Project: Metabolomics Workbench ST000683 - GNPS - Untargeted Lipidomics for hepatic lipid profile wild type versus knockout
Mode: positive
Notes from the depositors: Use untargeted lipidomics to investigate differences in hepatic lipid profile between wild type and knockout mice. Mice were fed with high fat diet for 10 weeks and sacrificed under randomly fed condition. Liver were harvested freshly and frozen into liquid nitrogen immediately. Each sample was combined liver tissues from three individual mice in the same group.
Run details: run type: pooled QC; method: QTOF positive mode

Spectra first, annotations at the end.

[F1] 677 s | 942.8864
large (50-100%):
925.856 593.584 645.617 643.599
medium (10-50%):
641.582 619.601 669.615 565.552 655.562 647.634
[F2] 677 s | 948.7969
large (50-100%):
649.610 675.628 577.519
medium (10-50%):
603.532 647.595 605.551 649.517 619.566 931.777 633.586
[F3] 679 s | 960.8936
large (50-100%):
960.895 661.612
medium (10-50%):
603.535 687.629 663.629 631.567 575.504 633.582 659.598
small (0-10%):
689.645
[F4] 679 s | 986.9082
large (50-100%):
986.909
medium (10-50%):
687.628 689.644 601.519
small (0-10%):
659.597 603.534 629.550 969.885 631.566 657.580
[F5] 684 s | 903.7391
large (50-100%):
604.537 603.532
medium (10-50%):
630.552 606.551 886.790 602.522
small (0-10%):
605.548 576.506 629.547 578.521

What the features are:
F1 (942.8864): Ion formula probably C61H116NO5+.
Peaks: 593.584 C39H77O3+; 619.601 C41H79O3+; 645.617 C43H81O3+; 647.634 C43H83O3+; 669.615 C45H81O3+; 925.856 C61H113O5+
F2 (948.7969): Level 3: TG 58:8 | C61H102O6 | [M+NH4]+.
Peaks: 577.519 C37H69O4+; 603.532 C39H71O4+; 605.551 C39H73O4+; 619.566 C40H75O4+; 633.586 C44H75NO+•; 647.595 C42H79O4+; 649.517 C43H69O4+; 649.610 C42H81O4+; 675.628 C44H83O4+; 931.777 C61H103O6+
F3 (960.8936): [M+NH4]+ of TG 58:2, C61H114O6 (rule-based lipid annotation).
Peaks: 575.504 C37H67O4+; 603.535 C39H71O4+; 631.567 C41H75O4+; 633.582 C41H77O4+; 659.598 C43H79O4+; 661.612 C43H81O4+; 663.629 C43H83O4+; 687.629 C45H83O4+; 689.645 C45H85O4+; 960.895 C61H118NO6+ (precursor)
F4 (986.9082): Level 3: TG 60:3 | C63H116O6 | [M+NH4]+.
Peaks: 601.519 C39H69O4+; 603.534 C39H71O4+; 629.550 C41H73O4+; 631.566 C41H75O4+; 657.580 C43H77O4+; 659.597 C43H79O4+; 687.628 C45H83O4+; 689.644 C45H85O4+; 969.885 C63H117O6+; 986.909 C63H120NO6+ (precursor)
F5 (903.7391): Ion formula probably C57H100NaO6+.
